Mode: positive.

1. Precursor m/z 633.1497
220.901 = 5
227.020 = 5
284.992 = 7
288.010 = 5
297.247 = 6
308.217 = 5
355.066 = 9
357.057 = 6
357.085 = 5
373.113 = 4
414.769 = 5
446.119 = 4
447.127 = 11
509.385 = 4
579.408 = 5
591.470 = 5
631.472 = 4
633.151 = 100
Unassigned. tR 343 s.

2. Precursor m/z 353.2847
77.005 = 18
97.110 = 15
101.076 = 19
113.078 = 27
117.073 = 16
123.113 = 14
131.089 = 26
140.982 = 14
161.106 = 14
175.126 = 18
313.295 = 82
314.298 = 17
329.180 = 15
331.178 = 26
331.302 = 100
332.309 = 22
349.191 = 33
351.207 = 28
No annotation. tR 325 s.

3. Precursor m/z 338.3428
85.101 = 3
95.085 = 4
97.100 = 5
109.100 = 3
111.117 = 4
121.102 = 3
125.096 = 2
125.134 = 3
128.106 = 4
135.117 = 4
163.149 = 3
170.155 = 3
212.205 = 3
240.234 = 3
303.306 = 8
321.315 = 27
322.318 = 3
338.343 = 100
Lipid FA 22:1 amide (C22H43NO, [M+H]+); chains and positions are not fixed. (p = 0.95). tR 356 s.

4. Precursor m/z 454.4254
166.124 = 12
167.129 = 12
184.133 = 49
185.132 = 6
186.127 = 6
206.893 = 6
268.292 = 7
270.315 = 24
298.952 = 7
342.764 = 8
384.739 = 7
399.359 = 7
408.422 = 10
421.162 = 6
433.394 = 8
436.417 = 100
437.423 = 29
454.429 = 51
Tentative composition C28H56NO3+. (p = 0.83). tR 352 s.

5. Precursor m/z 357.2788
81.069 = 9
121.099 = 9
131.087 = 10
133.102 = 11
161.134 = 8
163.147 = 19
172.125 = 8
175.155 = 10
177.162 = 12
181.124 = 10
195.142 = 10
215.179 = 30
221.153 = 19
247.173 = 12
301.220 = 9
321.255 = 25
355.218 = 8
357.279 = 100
Tentative composition C24H37O2+. (p = 0.80). tR 247 s.

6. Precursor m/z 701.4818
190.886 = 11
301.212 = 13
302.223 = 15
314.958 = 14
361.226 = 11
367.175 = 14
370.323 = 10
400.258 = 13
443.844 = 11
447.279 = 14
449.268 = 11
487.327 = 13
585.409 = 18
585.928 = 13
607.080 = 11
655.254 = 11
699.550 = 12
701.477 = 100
Unassigned. tR 327 s.

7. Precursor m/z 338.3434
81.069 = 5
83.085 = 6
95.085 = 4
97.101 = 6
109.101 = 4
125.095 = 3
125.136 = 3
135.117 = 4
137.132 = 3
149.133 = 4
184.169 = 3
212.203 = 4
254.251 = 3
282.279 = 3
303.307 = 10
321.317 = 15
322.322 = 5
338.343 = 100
Ion C22H44NO+, likely [M+H]+ of C22H43NO; structure open. Likely class: Fatty Acyls. (p = 0.96). tR 357 s.

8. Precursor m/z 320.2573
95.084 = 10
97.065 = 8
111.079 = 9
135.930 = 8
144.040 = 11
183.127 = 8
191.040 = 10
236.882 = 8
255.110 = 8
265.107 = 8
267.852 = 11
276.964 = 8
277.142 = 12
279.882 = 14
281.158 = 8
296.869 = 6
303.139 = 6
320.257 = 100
Unassigned. tR 258 s.

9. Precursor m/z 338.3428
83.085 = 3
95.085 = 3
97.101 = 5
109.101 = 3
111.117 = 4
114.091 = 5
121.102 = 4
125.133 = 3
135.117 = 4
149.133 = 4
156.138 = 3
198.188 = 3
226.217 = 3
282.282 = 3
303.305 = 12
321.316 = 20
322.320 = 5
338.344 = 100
Ion C22H44NO+, likely [M+H]+ of C22H43NO; structure open. Likely class: Fatty Acyls. (p = 0.97). tR 356 s.

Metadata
Sample origin: Homo sapiens
Mass spectrometer: maXis
Study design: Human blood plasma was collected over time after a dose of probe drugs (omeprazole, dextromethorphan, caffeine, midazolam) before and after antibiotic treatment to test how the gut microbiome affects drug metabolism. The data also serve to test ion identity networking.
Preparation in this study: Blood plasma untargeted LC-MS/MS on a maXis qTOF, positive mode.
Clinical group: before antibiotics
Material: blood plasma
Treatment: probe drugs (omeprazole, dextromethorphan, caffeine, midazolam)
Time: 480 min after dosing
Method: LC-MS/MS positive mode maXis
Dataset: INN - Drug Metabolism Blood
